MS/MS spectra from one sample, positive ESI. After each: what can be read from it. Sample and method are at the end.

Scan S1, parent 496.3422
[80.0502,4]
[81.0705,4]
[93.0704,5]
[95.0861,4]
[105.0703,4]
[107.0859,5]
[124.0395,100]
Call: Ion formula C31H46NO4+; adduct and structure open. Confidence 0.97. Collision energy 27.5.
Peak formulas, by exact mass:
- 124.0395 C6H6NO2+
- 107.0859 C8H11+
- 105.0703 C8H9+
- 95.0861 C7H11+
- 93.0704 C7H9+
- 81.0705 C6H9+
- 80.0502 C5H6N+

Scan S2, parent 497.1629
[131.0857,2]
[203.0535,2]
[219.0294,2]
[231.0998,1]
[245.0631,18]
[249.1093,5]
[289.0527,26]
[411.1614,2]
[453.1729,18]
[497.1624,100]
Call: Ion C21H30NaO12+, likely [M+Na]+ of C21H30O12; structure open. Confidence 0.98. Collision energy 27.5.
Peak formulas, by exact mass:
- 497.1624 precursor
- 453.1729 C20H30NaO10+ loss of CO2
- 289.0527 C9H14NaO9+
- 249.1093 C12H18NaO4+
- 245.0631 C8H14NaO7+
- 231.0998 C12H16NaO3+
- 219.0294 C11H7O5+
- 203.0535 C6H12NaO6+
- 131.0857 C10H11+

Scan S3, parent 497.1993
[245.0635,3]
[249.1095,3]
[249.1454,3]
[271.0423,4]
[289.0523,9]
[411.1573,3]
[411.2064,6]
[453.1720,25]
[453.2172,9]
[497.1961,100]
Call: Unknown. Collision energy 27.5.

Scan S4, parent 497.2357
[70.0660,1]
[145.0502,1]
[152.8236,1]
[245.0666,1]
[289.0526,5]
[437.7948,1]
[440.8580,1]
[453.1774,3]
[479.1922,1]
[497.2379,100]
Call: Not annotated. Collision energy 27.5.

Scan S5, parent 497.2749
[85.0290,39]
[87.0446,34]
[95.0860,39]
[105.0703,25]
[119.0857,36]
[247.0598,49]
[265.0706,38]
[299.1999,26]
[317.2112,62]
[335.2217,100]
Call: Ion formula C26H41O9+; adduct and structure open. Confidence 0.98. Collision energy 27.5.
Peak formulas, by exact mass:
- 335.2217 C20H31O4+
- 317.2112 C20H29O3+
- 299.1999 C20H27O2+
- 265.0706 C13H13O6+
- 247.0598 C13H11O5+
- 119.0857 C9H11+
- 105.0703 C8H9+
- 95.0860 C7H11+
- 87.0446 C4H7O2+
- 85.0290 C4H5O2+

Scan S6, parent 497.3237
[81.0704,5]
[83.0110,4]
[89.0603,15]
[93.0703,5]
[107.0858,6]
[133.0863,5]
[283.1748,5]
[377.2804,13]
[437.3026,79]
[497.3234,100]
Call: Ion C29H46NaO5+, likely [M+Na]+ of C29H46O5; structure open. Confidence 0.98. Collision energy 27.5.
Peak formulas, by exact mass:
- 497.3234 precursor
- 437.3026 C27H42NaO3+ loss of C2H4O2
- 107.0858 C8H11+
- 93.0703 C7H9+
- 83.0110 C2H4NaO2+
- 81.0704 C6H9+

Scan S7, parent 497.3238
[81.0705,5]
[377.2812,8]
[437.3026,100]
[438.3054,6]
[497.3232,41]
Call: Ion C29H46NaO5+, likely [M+Na]+ of C29H46O5; structure open. Confidence 0.99. Collision energy 27.5.
Peak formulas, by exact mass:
- 497.3232 precursor
- 437.3026 C27H42NaO3+ loss of C2H4O2
- 377.2812 C25H38NaO+
- 81.0705 C6H9+

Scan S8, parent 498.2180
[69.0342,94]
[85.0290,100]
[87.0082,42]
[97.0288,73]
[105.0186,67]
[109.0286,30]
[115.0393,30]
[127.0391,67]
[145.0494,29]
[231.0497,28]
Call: Ion C20H36NO13+, likely [M+NH4]+ of C20H32O13; structure open. Confidence 0.99. Collision energy 27.5.
Peak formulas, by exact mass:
- 231.0497 C9H11O7+
- 145.0494 C6H9O4+
- 127.0391 C6H7O3+
- 115.0393 C5H7O3+
- 109.0286 C6H5O2+
- 105.0186 C3H5O4+
- 97.0288 C5H5O2+
- 87.0082 C3H3O3+
- 85.0290 C4H5O2+
- 69.0342 C4H5O+

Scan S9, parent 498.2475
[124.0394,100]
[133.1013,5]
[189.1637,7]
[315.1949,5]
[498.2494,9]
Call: Ion C28H36NO7+, likely [M+H]+ of C28H35NO7; structure open. Confidence 0.95. Collision energy 27.5.
Peak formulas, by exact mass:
- 498.2494 precursor
- 315.1949 C20H27O3+
- 189.1637 C14H21+
- 133.1013 C10H13+
- 124.0394 C6H6NO2+

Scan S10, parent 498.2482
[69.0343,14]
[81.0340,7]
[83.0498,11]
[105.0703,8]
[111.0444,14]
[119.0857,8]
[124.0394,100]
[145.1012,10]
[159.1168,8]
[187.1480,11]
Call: Ion C28H36NO7+, likely [M+H]+ of C28H35NO7; structure open. Confidence 0.98. Collision energy 27.5.
Peak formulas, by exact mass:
- 187.1480 C14H19+
- 159.1168 C12H15+
- 145.1012 C11H13+
- 124.0394 C6H6NO2+
- 119.0857 C9H11+
- 111.0444 C6H7O2+
- 105.0703 C8H9+
- 83.0498 C5H7O+
- 81.0340 C5H5O+
- 69.0343 C4H5O+

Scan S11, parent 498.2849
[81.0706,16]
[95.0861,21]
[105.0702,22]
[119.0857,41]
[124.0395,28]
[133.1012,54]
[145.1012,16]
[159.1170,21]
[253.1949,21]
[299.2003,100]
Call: Ion formula C29H40NO6+; adduct and structure open. Confidence 0.99. Collision energy 27.5.
Peak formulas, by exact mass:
- 299.2003 C20H27O2+
- 253.1949 C19H25+
- 159.1170 C12H15+
- 145.1012 C11H13+
- 133.1012 C10H13+
- 119.0857 C9H11+
- 105.0702 C8H9+
- 95.0861 C7H11+
- 81.0706 C6H9+

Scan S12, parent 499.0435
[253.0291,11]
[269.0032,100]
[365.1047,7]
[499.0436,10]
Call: Unknown. Collision energy 27.5.

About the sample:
Study organism: Scutellaria barbata
MS platform: Q Exactive
Project: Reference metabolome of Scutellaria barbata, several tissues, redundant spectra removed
